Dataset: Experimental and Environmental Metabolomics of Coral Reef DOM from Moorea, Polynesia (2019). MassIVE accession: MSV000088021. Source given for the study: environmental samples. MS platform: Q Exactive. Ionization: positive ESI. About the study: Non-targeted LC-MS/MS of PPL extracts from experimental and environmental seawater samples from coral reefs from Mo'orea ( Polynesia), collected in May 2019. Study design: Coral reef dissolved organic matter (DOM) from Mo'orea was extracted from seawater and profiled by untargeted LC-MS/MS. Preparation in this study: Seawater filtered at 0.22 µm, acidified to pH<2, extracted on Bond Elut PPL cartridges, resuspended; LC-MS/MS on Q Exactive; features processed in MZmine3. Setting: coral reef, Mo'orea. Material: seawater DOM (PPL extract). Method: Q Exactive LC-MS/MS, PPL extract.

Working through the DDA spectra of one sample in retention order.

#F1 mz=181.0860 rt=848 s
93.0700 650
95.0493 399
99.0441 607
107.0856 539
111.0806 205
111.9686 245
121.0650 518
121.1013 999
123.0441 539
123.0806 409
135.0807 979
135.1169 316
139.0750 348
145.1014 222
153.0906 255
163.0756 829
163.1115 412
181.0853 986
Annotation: Composition C10H13O3+; not identified further.

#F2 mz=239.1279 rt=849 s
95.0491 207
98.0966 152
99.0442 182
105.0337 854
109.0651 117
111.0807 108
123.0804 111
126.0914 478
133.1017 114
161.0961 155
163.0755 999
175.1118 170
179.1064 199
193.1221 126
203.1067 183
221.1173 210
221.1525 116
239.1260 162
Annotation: C13H19O4+; most likely C13H18O4 as [M+H]+. No structure assigned.

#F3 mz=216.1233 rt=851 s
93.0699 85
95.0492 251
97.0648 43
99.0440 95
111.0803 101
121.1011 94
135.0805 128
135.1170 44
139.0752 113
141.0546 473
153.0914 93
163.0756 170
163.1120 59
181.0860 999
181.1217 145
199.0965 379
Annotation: C10H18NO4+; most likely C10H14O4 as [M+NH4]+. No structure assigned.
